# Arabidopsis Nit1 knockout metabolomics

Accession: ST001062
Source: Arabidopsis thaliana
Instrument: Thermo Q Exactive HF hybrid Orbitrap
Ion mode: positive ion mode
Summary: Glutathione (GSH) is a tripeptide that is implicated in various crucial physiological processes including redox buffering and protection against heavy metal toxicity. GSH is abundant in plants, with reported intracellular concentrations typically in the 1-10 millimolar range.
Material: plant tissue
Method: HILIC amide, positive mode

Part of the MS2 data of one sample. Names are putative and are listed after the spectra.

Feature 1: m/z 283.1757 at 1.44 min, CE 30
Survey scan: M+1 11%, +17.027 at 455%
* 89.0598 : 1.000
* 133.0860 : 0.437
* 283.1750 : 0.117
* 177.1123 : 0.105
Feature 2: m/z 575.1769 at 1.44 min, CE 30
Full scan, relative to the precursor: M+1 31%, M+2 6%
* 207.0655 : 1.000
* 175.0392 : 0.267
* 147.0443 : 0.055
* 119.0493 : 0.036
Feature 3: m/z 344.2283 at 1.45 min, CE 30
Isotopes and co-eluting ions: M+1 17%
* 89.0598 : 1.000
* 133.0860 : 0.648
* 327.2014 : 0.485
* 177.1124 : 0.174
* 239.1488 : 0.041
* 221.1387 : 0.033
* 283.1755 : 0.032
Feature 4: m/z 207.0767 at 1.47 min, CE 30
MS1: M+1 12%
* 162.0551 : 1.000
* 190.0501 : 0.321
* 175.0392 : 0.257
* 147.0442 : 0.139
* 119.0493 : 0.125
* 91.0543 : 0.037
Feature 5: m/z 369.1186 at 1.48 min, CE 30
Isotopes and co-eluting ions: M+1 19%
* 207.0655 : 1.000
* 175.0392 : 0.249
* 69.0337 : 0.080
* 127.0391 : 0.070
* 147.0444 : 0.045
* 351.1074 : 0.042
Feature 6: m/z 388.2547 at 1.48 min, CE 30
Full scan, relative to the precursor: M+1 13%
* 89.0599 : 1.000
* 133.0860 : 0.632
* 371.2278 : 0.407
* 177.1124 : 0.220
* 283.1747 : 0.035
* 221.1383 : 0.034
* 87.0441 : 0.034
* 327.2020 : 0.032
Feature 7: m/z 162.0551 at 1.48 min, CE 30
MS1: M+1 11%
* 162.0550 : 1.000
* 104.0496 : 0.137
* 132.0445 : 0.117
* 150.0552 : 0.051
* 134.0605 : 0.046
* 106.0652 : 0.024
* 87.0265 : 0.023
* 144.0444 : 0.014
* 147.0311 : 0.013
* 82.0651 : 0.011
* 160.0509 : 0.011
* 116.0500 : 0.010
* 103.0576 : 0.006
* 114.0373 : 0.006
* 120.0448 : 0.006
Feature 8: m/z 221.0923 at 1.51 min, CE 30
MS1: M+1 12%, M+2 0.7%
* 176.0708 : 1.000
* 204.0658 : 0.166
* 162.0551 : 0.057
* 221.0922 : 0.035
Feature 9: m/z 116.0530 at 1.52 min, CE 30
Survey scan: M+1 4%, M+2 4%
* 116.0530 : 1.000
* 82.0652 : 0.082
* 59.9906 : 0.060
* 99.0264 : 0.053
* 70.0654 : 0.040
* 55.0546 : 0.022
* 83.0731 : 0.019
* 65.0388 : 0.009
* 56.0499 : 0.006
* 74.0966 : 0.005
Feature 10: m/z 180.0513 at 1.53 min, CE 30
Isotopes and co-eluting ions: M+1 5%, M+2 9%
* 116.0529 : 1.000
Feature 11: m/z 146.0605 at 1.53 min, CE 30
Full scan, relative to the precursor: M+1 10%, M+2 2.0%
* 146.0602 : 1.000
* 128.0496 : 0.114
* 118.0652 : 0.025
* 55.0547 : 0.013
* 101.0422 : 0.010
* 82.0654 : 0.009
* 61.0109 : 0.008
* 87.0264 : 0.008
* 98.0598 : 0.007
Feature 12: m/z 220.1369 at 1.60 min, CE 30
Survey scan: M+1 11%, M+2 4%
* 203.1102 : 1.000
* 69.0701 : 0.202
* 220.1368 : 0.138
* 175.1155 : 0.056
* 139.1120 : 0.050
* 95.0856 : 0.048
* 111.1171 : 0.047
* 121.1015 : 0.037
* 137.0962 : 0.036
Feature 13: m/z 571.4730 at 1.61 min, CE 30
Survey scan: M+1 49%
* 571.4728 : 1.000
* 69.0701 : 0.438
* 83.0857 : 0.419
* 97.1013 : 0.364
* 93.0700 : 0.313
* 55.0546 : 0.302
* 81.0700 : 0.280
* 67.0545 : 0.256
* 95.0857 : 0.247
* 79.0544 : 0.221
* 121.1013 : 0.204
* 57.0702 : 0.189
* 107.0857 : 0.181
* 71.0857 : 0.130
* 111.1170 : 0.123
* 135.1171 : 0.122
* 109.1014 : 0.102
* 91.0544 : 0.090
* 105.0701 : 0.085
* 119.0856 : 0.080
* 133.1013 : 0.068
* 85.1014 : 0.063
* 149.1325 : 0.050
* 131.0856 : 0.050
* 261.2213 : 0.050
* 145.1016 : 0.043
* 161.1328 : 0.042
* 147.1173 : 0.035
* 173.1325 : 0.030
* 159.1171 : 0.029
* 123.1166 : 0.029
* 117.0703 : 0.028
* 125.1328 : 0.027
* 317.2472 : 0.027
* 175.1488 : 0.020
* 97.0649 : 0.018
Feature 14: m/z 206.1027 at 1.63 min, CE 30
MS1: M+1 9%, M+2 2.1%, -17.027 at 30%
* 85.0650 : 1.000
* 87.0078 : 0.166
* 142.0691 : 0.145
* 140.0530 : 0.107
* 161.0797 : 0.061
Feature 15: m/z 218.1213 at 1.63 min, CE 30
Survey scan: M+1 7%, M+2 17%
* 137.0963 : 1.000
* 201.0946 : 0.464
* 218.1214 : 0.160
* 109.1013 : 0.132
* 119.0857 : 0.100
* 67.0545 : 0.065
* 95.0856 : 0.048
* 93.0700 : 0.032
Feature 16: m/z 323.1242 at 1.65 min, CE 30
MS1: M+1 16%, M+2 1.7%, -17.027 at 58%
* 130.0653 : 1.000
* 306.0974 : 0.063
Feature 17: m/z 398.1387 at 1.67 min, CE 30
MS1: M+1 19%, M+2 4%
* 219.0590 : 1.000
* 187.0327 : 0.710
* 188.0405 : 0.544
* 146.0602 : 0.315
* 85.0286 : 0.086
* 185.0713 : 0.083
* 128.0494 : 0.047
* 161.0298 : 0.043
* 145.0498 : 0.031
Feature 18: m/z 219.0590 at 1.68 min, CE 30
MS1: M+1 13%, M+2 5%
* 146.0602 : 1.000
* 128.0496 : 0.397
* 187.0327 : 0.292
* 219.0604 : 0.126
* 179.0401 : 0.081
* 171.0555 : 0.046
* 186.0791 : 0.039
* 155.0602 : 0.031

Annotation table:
1 (283.1757): Putatively Hexaethylene glycol (C12H26O7, [M+H]+): OCCOCCOCCOCCOCCOCCO No standard was run, so an isomer is possible. (Organooxygen compounds).
Annotated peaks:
283.1750 C12H27O7+ (precursor)
177.1123 C8H17O4+
133.0860 C6H13O3+
89.0598 C4H9O2+
2 (575.1769): Ion formula C28H31O13+; adduct and structure open.
Annotated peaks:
207.0655 C11H11O4+
175.0392 C10H7O3+
147.0443 C9H7O2+
3 (344.2283): [M+NH4]+ of C14H30O8: heptaethylene glycol, OCCOCCOCCOCCOCCOCCOCCO. Class: Organooxygen compounds.
Annotated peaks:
327.2014 C14H31O8+
239.1488 C10H23O6+
177.1124 C8H17O4+
133.0860 C6H13O3+
89.0598 C4H9O2+
Chance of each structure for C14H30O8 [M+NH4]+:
heptaethylene glycol, OCCOCCOCCOCCOCCOCCOCCO (0.96)
something else (0.04)
4 (207.0767): Ion C10H11N2O3+, likely [M+H]+ of C10H10N2O3; structure open.
Annotated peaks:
190.0501 C10H8NO3+
162.0551 C9H8NO2+
147.0442 C9H7O2+
119.0493 C8H7O+
Chance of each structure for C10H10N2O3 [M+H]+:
2-amino-2-(5-hydroxy-1H-indol-3-yl)acetic acid, NC(C(=O)O)c1c[nH]c2ccc(O)cc12 (0.06)
Caroxazone, NC(=O)CN1Cc2ccccc2OC1=O (0.04)
something else (0.90)
5 (369.1186): Ion formula C17H21O9+; adduct and structure open. Class: Cinnamic acids and derivatives.
Annotated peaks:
351.1074 C17H19O8+
207.0655 C11H11O4+
175.0392 C10H7O3+
147.0444 C9H7O2+
127.0391 C6H7O3+
69.0337 C4H5O+
6 (388.2547): [M+NH4]+ of C16H34O9: Octaethylene glycol, OCCOCCOCCOCCOCCOCCOCCOCCO. Class: Organooxygen compounds.
Annotated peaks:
371.2278 C16H35O9+
177.1124 C8H17O4+
133.0860 C6H13O3+
89.0599 C4H9O2+
Chance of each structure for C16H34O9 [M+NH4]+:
Octaethylene glycol, OCCOCCOCCOCCOCCOCCOCCOCCO (0.92)
something else (0.08)
7 (162.0551): Ion formula C9H8NO2+; adduct and structure open.
Annotated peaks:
144.0444 C9H6NO+
134.0605 C8H8NO+
132.0445 C8H6NO+
120.0448 C7H6NO+
116.0500 C8H6N+
106.0652 C7H8N+
104.0496 C7H6N+
8 (221.0923): Ion C11H13N2O3+, likely [M+H]+ of C11H12N2O3; structure open.
Annotated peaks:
221.0922 C11H13N2O3+ (precursor)
204.0658 C11H10NO3+
176.0708 C10H10NO2+
162.0551 C9H8NO2+
Chance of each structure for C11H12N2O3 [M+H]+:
5-hydroxy-l-tryptophan, NC(Cc1c[nH]c2ccc(O)cc12)C(=O)O (0.24)
2-(5-methoxy-2-oxo-1,3-dihydroindol-3-yl)acetamide, COc1ccc2c(c1)C(CC(N)=O)C(=O)N2 (0.05)
2-(6-hydroxy-5-methoxy-1H-indol-3-yl)acetamide, COc1cc2c(CC(N)=O)c[nH]c2cc1O (0.05)
something else (0.66)
9 (116.0530): Ion formula C5H10NS+; adduct and structure open.
Annotated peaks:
116.0530 C5H10NS+ (precursor)
99.0264 C5H7S+
82.0652 C5H8N+
70.0654 C4H8N+
65.0388 C5H5+
59.9906 CH2NS+
56.0499 C3H6N+
55.0546 C4H7+
10 (180.0513): Ion C6H14NOS2+, likely [M+H]+ of C6H13NOS2; structure open.
Annotated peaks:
116.0529 C5H10NS+
11 (146.0605): Ion formula C9H8NO+; adduct and structure open.
Annotated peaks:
146.0602 C9H8NO+ (precursor)
128.0496 C9H6N+
118.0652 C8H8N+
12 (220.1369): Ion formula C10H22NO2S+; adduct and structure open.
Annotated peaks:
220.1368 C10H22NO2S+ (precursor)
203.1102 C10H19O2S+
175.1155 C9H19OS+
139.1120 C9H15O+
111.1171 C8H15+
95.0856 C7H11+
69.0701 C5H9+
13 (571.4730): Ion formula C37H63O4+; adduct and structure open. Class: Glycerolipids.
Annotated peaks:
571.4728 C37H63O4+ (precursor)
317.2472 C21H33O2+
261.2213 C18H29O+
175.1488 C13H19+
173.1325 C13H17+
161.1328 C12H17+
159.1171 C12H15+
149.1325 C11H17+
147.1173 C11H15+
145.1016 C11H13+
135.1171 C10H15+
133.1013 C10H13+
131.0856 C10H11+
125.1328 C9H17+
123.1166 C9H15+
121.1013 C9H13+
119.0856 C9H11+
117.0703 C9H9+
111.1170 C8H15+
109.1014 C8H13+
107.0857 C8H11+
105.0701 C8H9+
97.1013 C7H13+
97.0649 C6H9O+
95.0857 C7H11+
93.0700 C7H9+
91.0544 C7H7+
85.1014 C6H13+
83.0857 C6H11+
81.0700 C6H9+
79.0544 C6H7+
71.0857 C5H11+
69.0701 C5H9+
67.0545 C5H7+
57.0702 C4H9+
55.0546 C4H7+
14 (206.1027): Ion C8H16NO5+, likely [M+NH4]+ of C8H12O5; structure open.
Annotated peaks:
87.0078 C3H3O3+
85.0650 C5H9O+
15 (218.1213): Ion formula C10H20NO2S+; adduct and structure open.
Annotated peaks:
218.1214 C10H20NO2S+ (precursor)
201.0946 C10H17O2S+
137.0963 C9H13O+
119.0857 C9H11+
109.1013 C8H13+
95.0856 C7H11+
67.0545 C5H7+
16 (323.1242): Ion formula C15H19N2O6+; adduct and structure open.
Annotated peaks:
306.0974 C15H16NO6+
130.0653 C9H8N+
Chance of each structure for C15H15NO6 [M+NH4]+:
O=C1OC2C(O)COC2(O)C1(O)Cc1c[nH]c2ccccc12 (0.18)
O=C1OC2C(O)COC2(OCc2c[nH]c3ccccc23)C1O (0.06)
something else (0.76)
17 (398.1387): Ion C17H24N3O6S+, likely [M+NH4]+ of C17H20N2O6S; structure open.
Annotated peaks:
219.0590 C11H11N2OS+
188.0405 C10H8N2S+•
187.0327 C10H7N2S+
185.0713 C11H9N2O+
146.0602 C9H8NO+
128.0494 C9H6N+
85.0286 C4H5O2+
18 (219.0590): Ion formula C11H11N2OS+; adduct and structure open.
Annotated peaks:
219.0604 C11H11N2OS+ (precursor)
187.0327 C10H7N2S+
171.0555 C10H7N2O+
146.0602 C9H8NO+
128.0496 C9H6N+
